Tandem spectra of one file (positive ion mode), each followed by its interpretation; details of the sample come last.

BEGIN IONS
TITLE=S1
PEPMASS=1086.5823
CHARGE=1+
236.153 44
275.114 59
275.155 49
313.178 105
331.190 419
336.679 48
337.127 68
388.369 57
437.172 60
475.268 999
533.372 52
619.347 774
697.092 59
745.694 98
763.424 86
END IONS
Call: Likely formula C54H84O21 ([M+NH4]+, ion C54H88NO21+). Class: Organooxygen compounds. Confidence 0.96. tR 429 s.
Candidates for C54H84O21 [M+NH4]+, with the chance of each: COC1CC(OC2CC3=CCC4C(=O)C(c5ccoc5C)CCC4C3(C)CC2O)OC(C)C1OC1CC(OC)C(OC2CC(OC)C(OC3CC(OC)C(OC4OC(CO)C(O)C(O)C4O)C(C)O3)C(C)O2)C(C)O1 (in silico) 16% | other 84%
Annotated peaks: m/z 763.424 C41H63O13+ | m/z 619.347 C34H51O10+ | m/z 475.268 C27H39O7+ | m/z 337.127 C17H21O7+ | m/z 331.190 C20H27O4+ | m/z 313.178 C20H25O3+

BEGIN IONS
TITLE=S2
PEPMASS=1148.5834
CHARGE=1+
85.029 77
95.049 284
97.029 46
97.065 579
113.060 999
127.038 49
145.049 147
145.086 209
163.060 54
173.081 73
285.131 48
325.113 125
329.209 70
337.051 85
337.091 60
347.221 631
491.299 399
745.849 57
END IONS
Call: Likely formula C55H86O24 ([M+NH4]+, ion C55H90NO24+). Class: Organooxygen compounds. Confidence 0.98. tR 415 s.
Annotated peaks: m/z 491.299 C28H43O7+ | m/z 347.221 C21H31O4+ | m/z 337.091 C16H17O8+ | m/z 325.113 C12H21O10+ | m/z 173.081 C8H13O4+ | m/z 163.060 C6H11O5+ | m/z 145.086 C7H13O3+ | m/z 127.038 C6H7O3+ | m/z 113.060 C6H9O2+ | m/z 97.065 C6H9O+ | m/z 97.029 C5H5O2+ | m/z 95.049 C6H7O+ | m/z 85.029 C4H5O2+

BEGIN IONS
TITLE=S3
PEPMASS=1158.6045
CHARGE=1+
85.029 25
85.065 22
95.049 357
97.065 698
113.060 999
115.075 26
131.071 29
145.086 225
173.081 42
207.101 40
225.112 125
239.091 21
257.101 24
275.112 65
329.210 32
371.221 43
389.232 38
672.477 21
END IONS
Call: Likely formula C57H88O23 ([M+NH4]+, ion C57H92NO23+). Class: Steroids and steroid derivatives. Confidence 0.97. tR 426 s.
Annotated peaks: m/z 371.221 C23H31O4+ | m/z 275.112 C12H19O7+ | m/z 225.112 C12H17O4+ | m/z 207.101 C12H15O3+ | m/z 173.081 C8H13O4+ | m/z 145.086 C7H13O3+ | m/z 113.060 C6H9O2+ | m/z 97.065 C6H9O+ | m/z 95.049 C6H7O+

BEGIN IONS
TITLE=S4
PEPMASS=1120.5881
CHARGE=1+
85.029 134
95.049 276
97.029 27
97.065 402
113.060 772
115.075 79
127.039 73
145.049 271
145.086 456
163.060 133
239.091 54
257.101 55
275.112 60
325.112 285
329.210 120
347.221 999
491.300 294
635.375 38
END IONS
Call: Likely formula C54H86O23 ([M+NH4]+, ion C54H90NO23+). Class: Organooxygen compounds. Confidence 0.98. tR 412 s.
Candidates for C54H86O23 [M+NH4]+, with the chance of each: COC1CC(OC2CCC3(C)C(=CCC4C3CCC3(C)C5C6COC5(C)OC43O6)C2)OC(C)C1OC1CC(OC)C(OC2CC(OC)C(OC3OC(COC4OC(CO)C(O)C(O)C4O)C(O)C(O)C3O)C(C)O2)C(C)O1 (in silico) 6% | COC1CC(OC2CCC3(C)C(=CCC4C3CCC3(C)C5C6COC5(C)OC43O6)C2)OC(C)C1OC1CC(OC)C(OC2CC(OC)C(OC3OC(CO)C(OC4OC(CO)C(O)C(O)C4O)C(O)C3O)C(C)O2)C(C)O1 (in silico) 4% | other 90%
Annotated peaks: m/z 491.300 C28H43O7+ | m/z 347.221 C21H31O4+ | m/z 329.210 C21H29O3+ | m/z 325.112 C12H21O10+ | m/z 275.112 C12H19O7+ | m/z 257.101 C12H17O6+ | m/z 239.091 C12H15O5+ | m/z 163.060 C6H11O5+ | m/z 145.086 C7H13O3+ | m/z 127.039 C6H7O3+ | m/z 115.075 C6H11O2+ | m/z 113.060 C6H9O2+ | m/z 97.065 C6H9O+ | m/z 95.049 C6H7O+ | m/z 85.029 C4H5O2+

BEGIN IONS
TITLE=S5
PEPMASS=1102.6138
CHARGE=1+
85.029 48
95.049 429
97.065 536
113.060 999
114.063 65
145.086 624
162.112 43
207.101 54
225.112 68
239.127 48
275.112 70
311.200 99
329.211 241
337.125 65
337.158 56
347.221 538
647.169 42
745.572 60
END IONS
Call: Likely formula C55H88O21 ([M+NH4]+, ion C55H92NO21+). Confidence 0.96. tR 407 s.
Candidates for C55H88O21 [M+NH4]+, with the chance of each: COC1CC(OC2CCC3(C)C(=CCC45OC(C)C6CCC(=O)C6(C)C(CC43)O5)C2)OC(C)C1OC1CC(OC)C(OC2CC(OC)C(OC3CC(OC)C(OC4OC(CO)C(O)C(O)C4O)C(C)O3)C(C)O2)C(C)O1 12% | other 88%
Annotated peaks: m/z 347.221 C21H31O4+ | m/z 337.158 C25H21O+ | m/z 329.211 C21H29O3+ | m/z 311.200 C21H27O2+ | m/z 275.112 C12H19O7+ | m/z 239.127 C13H19O4+ | m/z 225.112 C12H17O4+ | m/z 207.101 C12H15O3+ | m/z 162.112 C7H16NO3+ | m/z 145.086 C7H13O3+ | m/z 113.060 C6H9O2+ | m/z 97.065 C6H9O+ | m/z 95.049 C6H7O+ | m/z 85.029 C4H5O2+

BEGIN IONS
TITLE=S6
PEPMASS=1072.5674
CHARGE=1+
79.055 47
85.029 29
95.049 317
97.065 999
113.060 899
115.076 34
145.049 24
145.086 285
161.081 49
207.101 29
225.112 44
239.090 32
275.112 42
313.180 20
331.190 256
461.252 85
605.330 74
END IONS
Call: Likely formula C53H82O21 ([M+NH4]+, ion C53H86NO21+). Class: Organooxygen compounds. Confidence 1.00. tR 406 s.
Annotated peaks: m/z 605.330 C33H49O10+ | m/z 461.252 C26H37O7+ | m/z 331.190 C20H27O4+ | m/z 275.112 C12H19O7+ | m/z 225.112 C12H17O4+ | m/z 161.081 C7H13O4+ | m/z 145.086 C7H13O3+ | m/z 113.060 C6H9O2+ | m/z 97.065 C6H9O+ | m/z 95.049 C6H7O+ | m/z 79.055 C6H7+

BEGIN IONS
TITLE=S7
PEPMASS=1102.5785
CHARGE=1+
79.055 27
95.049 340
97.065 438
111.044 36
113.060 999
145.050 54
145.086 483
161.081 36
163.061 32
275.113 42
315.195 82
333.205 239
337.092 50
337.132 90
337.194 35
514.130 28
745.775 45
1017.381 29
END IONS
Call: Likely formula C54H84O22 ([M+NH4]+, ion C54H88NO22+). Class: Organooxygen compounds. Confidence 0.96. tR 417 s.
Candidates for C54H84O22 [M+NH4]+, with the chance of each: COC1CC(OC2CCC3(C)C(=CCC4C(=O)OC5COC6(C)OC=C(CCC43)C56)C2)OC(C)C1OC1CC(O)C(OC2CC(OC)C(OC3CC(OC)C(OC4OC(CO)C(O)C(O)C4O)C(C)O3)C(C)O2)C(C)O1 10% | other 90%
Annotated peaks: m/z 337.092 C16H17O8+ | m/z 333.205 C20H29O4+ | m/z 315.195 C20H27O3+ | m/z 275.113 C12H19O7+ | m/z 145.086 C7H13O3+ | m/z 113.060 C6H9O2+ | m/z 97.065 C6H9O+ | m/z 95.049 C6H7O+

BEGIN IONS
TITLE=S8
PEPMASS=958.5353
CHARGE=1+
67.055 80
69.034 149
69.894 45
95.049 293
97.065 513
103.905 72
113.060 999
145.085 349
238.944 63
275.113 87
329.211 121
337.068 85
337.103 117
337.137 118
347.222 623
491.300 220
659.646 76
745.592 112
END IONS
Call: Likely formula C48H76O18 ([M+NH4]+, ion C48H80NO18+). Confidence 0.97. tR 429 s.
Candidates for C48H76O18 [M+NH4]+, with the chance of each: COC1CC(OC2CCC3(C)C(=CCC4C3CCC3(C)C5C6COC5(C)OC43O6)C2)OC(C)C1OC1CC(OC)C(OC2CC(OC)C(OC3OC(CO)C(O)C(O)C3O)C(C)O2)C(C)O1 (in silico) 9% | COC1CC(OC2CCC3(C)C(=CCC45OC(C)C6CCC(=O)C6(C)C(CC43)O5)C2)OC(C)C1OC1CC(OC)C(OC2CC(OC)C(OC3OC(CO)C(O)C(O)C3O)C(C)O2)C(C)O1 (in silico) 7% | other 84%
Annotated peaks: m/z 491.300 C28H43O7+ | m/z 347.222 C21H31O4+ | m/z 329.211 C21H29O3+ | m/z 275.113 C12H19O7+ | m/z 145.085 C7H13O3+ | m/z 113.060 C6H9O2+ | m/z 97.065 C6H9O+ | m/z 95.049 C6H7O+ | m/z 69.034 C4H5O+ | m/z 67.055 C5H7+

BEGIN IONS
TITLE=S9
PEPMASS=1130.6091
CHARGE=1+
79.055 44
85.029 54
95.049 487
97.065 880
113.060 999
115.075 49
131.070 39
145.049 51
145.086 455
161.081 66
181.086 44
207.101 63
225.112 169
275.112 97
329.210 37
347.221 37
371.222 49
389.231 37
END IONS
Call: Likely formula C56H88O22 ([M+NH4]+, ion C56H92NO22+). Confidence 0.94. tR 419 s.
Candidates for C56H88O22 [M+NH4]+, with the chance of each: COC1CC(OC2C(C)OC(C3CCC4(COC(C)=O)C(=CCC5C4CCC4(C)C6C7COC6(C)OC54O7)C3)CC2OC)OC(C)C1OC1CC(O)C(OC2CC(OC)C(OC3OC(CO)C(O)C(O)C3O)C(C)O2)C(C)O1 10% | other 90%
Annotated peaks: m/z 371.222 C23H31O4+ | m/z 275.112 C12H19O7+ | m/z 225.112 C12H17O4+ | m/z 207.101 C12H15O3+ | m/z 181.086 C10H13O3+ | m/z 161.081 C7H13O4+ | m/z 145.086 C7H13O3+ | m/z 115.075 C6H11O2+ | m/z 113.060 C6H9O2+ | m/z 97.065 C6H9O+ | m/z 95.049 C6H7O+ | m/z 85.029 C4H5O2+ | m/z 79.055 C6H7+

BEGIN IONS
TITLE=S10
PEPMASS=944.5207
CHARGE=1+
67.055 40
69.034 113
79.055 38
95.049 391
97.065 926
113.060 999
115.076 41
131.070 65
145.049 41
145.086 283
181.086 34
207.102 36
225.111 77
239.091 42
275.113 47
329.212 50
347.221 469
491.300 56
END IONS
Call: Likely formula C47H74O18 ([M+NH4]+, ion C47H78NO18+). Class: Organooxygen compounds. Confidence 0.98. tR 410 s.
Candidates for C47H74O18 [M+NH4]+, with the chance of each: COC1CC(OC2C(O)CC(OC3CCC4(C)C(=CCC5C4CCC4(C)C6C7COC6(C)OC54O7)C3)OC2C)OC(C)C1OC1CC(OC)C(OC2OC(CO)C(O)C(O)C2O)C(C)O1 (in silico) 6% | COC1CC(OC2CCC3(C)C(=CCC4C3CCC3(C)C5C6COC5(C)OC43O6)C2)OC(C)C1OC1CC(O)C(OC2CC(OC)C(OC3OC(CO)C(O)C(O)C3O)C(C)O2)C(C)O1 (in silico) 4% | other 90%
Annotated peaks: m/z 491.300 C28H43O7+ | m/z 347.221 C21H31O4+ | m/z 275.113 C12H19O7+ | m/z 239.091 C12H15O5+ | m/z 225.111 C12H17O4+ | m/z 145.086 C7H13O3+ | m/z 131.070 C6H11O3+ | m/z 115.076 C6H11O2+ | m/z 113.060 C6H9O2+ | m/z 97.065 C6H9O+ | m/z 95.049 C6H7O+ | m/z 69.034 C4H5O+

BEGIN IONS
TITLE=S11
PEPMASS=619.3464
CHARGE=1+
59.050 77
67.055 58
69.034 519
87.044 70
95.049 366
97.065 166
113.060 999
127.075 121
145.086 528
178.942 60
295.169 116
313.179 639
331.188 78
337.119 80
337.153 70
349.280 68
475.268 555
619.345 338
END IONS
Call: Likely formula C34H50O10 ([M+H]+, ion C34H51O10+). Confidence 0.95. tR 412 s.
Candidates for C34H50O10 [M+H]+, with the chance of each: COC1CC(OC2C(C)OC(OC3CC4=CCC5C(=O)C(c6ccoc6C)CCC5C4(C)CC3O)CC2OC)OC(C)C1O (in silico) 11% | COC1CC(OC2C(O)CC(OC3CCC4(C)C(CCC5C6=CC(=O)C7C(C)OC(=O)C67CCC54)C3)OC2C)OC(C)C1O 4% | other 85%
Annotated peaks: m/z 619.345 precursor | m/z 475.268 C27H39O7+ | m/z 313.179 C20H25O3+ | m/z 295.169 C20H23O2+ | m/z 145.086 C7H13O3+ | m/z 127.075 C7H11O2+ | m/z 113.060 C6H9O2+ | m/z 97.065 C6H9O+ | m/z 95.049 C6H7O+ | m/z 87.044 C4H7O2+ | m/z 69.034 C4H5O+ | m/z 67.055 C5H7+ | m/z 59.050 C3H7O+

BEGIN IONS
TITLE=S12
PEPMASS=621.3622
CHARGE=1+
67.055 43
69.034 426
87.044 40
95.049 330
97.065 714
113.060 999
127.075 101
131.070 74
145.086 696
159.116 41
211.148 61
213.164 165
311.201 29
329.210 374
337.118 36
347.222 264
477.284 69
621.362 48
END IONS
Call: The ion is C34H53O10+. Class: Steroids and steroid derivatives. Confidence 0.99. tR 427 s.
Candidates for C34H52O10 [M+H]+, with the chance of each: COC1CC(OC2C(O)CC(OC3CCC4(C)C(=CCC5C4CCC46C(=O)OC(C)C4CCC56O)C3)OC2C)OC(C)C1O 12% | other 88%
Annotated peaks: m/z 621.362 precursor | m/z 477.284 C27H41O7+ | m/z 347.222 C21H31O4+ | m/z 329.210 C21H29O3+ | m/z 213.164 C16H21+ | m/z 211.148 C16H19+ | m/z 159.116 C12H15+ | m/z 145.086 C7H13O3+ | m/z 131.070 C6H11O3+ | m/z 127.075 C7H11O2+ | m/z 113.060 C6H9O2+ | m/z 97.065 C6H9O+ | m/z 95.049 C6H7O+ | m/z 69.034 C4H5O+ | m/z 67.055 C5H7+

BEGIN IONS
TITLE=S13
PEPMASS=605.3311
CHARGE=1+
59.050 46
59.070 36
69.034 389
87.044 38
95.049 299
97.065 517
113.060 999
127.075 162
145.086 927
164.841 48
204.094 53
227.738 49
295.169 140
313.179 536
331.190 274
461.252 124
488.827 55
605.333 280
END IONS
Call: Likely formula C33H48O10 ([M+H]+, ion C33H49O10+). Confidence 0.90. tR 407 s.
Annotated peaks: m/z 605.333 precursor | m/z 461.252 C26H37O7+ | m/z 331.190 C20H27O4+ | m/z 313.179 C20H25O3+ | m/z 295.169 C20H23O2+ | m/z 145.086 C7H13O3+ | m/z 127.075 C7H11O2+ | m/z 113.060 C6H9O2+ | m/z 97.065 C6H9O+ | m/z 95.049 C6H7O+ | m/z 69.034 C4H5O+ | m/z 59.050 C3H7O+

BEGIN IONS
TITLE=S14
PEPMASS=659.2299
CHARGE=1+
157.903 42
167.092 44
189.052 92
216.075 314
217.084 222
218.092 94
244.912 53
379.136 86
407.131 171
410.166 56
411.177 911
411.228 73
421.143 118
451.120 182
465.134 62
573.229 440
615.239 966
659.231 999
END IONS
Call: Likely formula C31H40O14 ([M+Na]+, ion C31H40NaO14+). Class: Benzene and substituted derivatives. Confidence 0.98. tR 418 s.
Annotated peaks: m/z 659.231 precursor | m/z 615.239 C30H40NaO12+ loss of CO2 | m/z 573.229 C28H38NaO11+ loss of C3H2O3 | m/z 465.134 C20H26NaO11+ | m/z 451.120 C19H24NaO11+ | m/z 411.228 C27H32NaO2+ | m/z 411.177 C22H28NaO6+ | m/z 379.136 C17H24NaO8+ | m/z 217.084 C11H14NaO3+ | m/z 216.075 C11H13NaO3+• | m/z 189.052 C9H10NaO3+ | m/z 167.092 C6H15O5+

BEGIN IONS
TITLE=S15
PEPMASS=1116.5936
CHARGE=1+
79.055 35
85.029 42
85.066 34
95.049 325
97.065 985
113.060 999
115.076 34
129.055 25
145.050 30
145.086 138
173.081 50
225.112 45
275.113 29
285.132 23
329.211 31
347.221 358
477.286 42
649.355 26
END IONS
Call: Likely formula C55H86O22 ([M+NH4]+, ion C55H90NO22+). Confidence 0.99. tR 433 s.
Candidates for C55H86O22 [M+NH4]+, with the chance of each: COC1=C(OC2CC(OC)C(OC3CC(OC)C(OC4OC(C)C(OC5OC(CO)C(O)C(O)C5O)C(OC)C4O)C(C)O3)C(C)O2)C(C)OC(OC2CCC3(C)C(=CCC4C3CCC3(C)C5C6COC5(C)OC43O6)C2)C1 10% | other 90%
Annotated peaks: m/z 477.286 C27H41O7+ | m/z 347.221 C21H31O4+ | m/z 225.112 C12H17O4+ | m/z 173.081 C8H13O4+ | m/z 145.086 C7H13O3+ | m/z 113.060 C6H9O2+ | m/z 97.065 C6H9O+ | m/z 95.049 C6H7O+ | m/z 85.029 C4H5O2+

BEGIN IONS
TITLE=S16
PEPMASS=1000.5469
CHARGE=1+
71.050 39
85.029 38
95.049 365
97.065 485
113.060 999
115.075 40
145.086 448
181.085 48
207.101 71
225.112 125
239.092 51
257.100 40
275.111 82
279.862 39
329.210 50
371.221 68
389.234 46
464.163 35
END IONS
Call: Likely formula C50H78O19 ([M+NH4]+, ion C50H82NO19+). Class: Steroids and steroid derivatives. Confidence 0.95. tR 408 s.
Annotated peaks: m/z 389.234 C23H33O5+ | m/z 371.221 C23H31O4+ | m/z 329.210 C21H29O3+ | m/z 275.111 C12H19O7+ | m/z 225.112 C12H17O4+ | m/z 207.101 C12H15O3+ | m/z 181.085 C10H13O3+ | m/z 145.086 C7H13O3+ | m/z 113.060 C6H9O2+ | m/z 97.065 C6H9O+ | m/z 95.049 C6H7O+

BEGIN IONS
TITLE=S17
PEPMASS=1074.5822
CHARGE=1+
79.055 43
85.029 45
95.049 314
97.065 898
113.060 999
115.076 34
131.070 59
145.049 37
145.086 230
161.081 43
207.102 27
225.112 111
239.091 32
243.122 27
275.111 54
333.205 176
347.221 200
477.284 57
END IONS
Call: Likely formula C53H84O21 ([M+NH4]+, ion C53H88NO21+). Class: Organooxygen compounds. Confidence 0.99. tR 412 s.
Annotated peaks: m/z 477.284 C27H41O7+ | m/z 347.221 C21H31O4+ | m/z 333.205 C20H29O4+ | m/z 275.111 C12H19O7+ | m/z 225.112 C12H17O4+ | m/z 161.081 C7H13O4+ | m/z 145.086 C7H13O3+ | m/z 131.070 C6H11O3+ | m/z 113.060 C6H9O2+ | m/z 97.065 C6H9O+ | m/z 95.049 C6H7O+ | m/z 85.029 C4H5O2+ | m/z 79.055 C6H7+

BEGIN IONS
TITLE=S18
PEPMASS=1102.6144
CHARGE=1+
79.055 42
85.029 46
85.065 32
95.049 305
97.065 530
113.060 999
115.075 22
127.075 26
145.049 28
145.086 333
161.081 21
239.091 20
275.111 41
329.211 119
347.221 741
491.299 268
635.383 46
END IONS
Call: Likely formula C55H88O21 ([M+NH4]+, ion C55H92NO21+). Confidence 0.98. tR 442 s.
Candidates for C55H88O21 [M+NH4]+, with the chance of each: COC1CC(OC2CCC3(C)C(=CCC45OC(C)C6CCC(=O)C6(C)C(CC43)O5)C2)OC(C)C1OC1CC(OC)C(OC2CC(OC)C(OC3CC(OC)C(OC4OC(CO)C(O)C(O)C4O)C(C)O3)C(C)O2)C(C)O1 13% | other 87%
Annotated peaks: m/z 635.383 C28H59O15+ | m/z 491.299 C28H43O7+ | m/z 347.221 C21H31O4+ | m/z 329.211 C21H29O3+ | m/z 275.111 C12H19O7+ | m/z 145.086 C7H13O3+ | m/z 113.060 C6H9O2+ | m/z 97.065 C6H9O+ | m/z 95.049 C6H7O+ | m/z 85.029 C4H5O2+ | m/z 79.055 C6H7+

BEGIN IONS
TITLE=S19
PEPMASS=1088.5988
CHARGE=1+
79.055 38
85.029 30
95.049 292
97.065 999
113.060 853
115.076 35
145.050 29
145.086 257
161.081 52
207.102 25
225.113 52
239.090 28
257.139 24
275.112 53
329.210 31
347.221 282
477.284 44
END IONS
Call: Likely formula C54H86O21 ([M+NH4]+, ion C54H90NO21+). Class: Organooxygen compounds. Confidence 0.98. tR 426 s.
Annotated peaks: m/z 477.284 C27H41O7+ | m/z 347.221 C21H31O4+ | m/z 275.112 C12H19O7+ | m/z 225.113 C12H17O4+ | m/z 161.081 C7H13O4+ | m/z 145.086 C7H13O3+ | m/z 113.060 C6H9O2+ | m/z 97.065 C6H9O+ | m/z 95.049 C6H7O+

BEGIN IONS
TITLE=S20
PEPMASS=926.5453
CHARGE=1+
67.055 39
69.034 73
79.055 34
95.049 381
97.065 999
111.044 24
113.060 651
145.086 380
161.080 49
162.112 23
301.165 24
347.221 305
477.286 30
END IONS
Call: Likely formula C48H76O16 ([M+NH4]+, ion C48H80NO16+). Class: Organooxygen compounds. Confidence 0.97. tR 462 s.
Annotated peaks: m/z 347.221 C21H31O4+ | m/z 161.080 C7H13O4+ | m/z 145.086 C7H13O3+ | m/z 113.060 C6H9O2+ | m/z 97.065 C6H9O+ | m/z 95.049 C6H7O+ | m/z 69.034 C4H5O+

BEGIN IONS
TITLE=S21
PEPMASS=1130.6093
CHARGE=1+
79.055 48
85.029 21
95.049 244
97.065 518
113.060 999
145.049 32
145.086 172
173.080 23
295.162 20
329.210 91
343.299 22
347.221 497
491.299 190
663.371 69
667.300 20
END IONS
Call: Likely formula C56H88O22 ([M+NH4]+, ion C56H92NO22+). Confidence 0.93. tR 446 s.
Candidates for C56H88O22 [M+NH4]+, with the chance of each: COC1CC(OC2C(C)OC(C3CCC4(COC(C)=O)C(=CCC5C4CCC4(C)C6C7COC6(C)OC54O7)C3)CC2OC)OC(C)C1OC1CC(O)C(OC2CC(OC)C(OC3OC(CO)C(O)C(O)C3O)C(C)O2)C(C)O1 10% | other 90%
Annotated peaks: m/z 663.371 C36H55O11+ | m/z 491.299 C28H43O7+ | m/z 347.221 C21H31O4+ | m/z 329.210 C21H29O3+ | m/z 145.086 C7H13O3+ | m/z 113.060 C6H9O2+ | m/z 97.065 C6H9O+ | m/z 95.049 C6H7O+ | m/z 79.055 C6H7+

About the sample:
Sample origin: Pachypodium succulentum
Mass spectrometer: Orbitrap Fusion
Setting: botanical garden, adult live plants
Material: stem
Study: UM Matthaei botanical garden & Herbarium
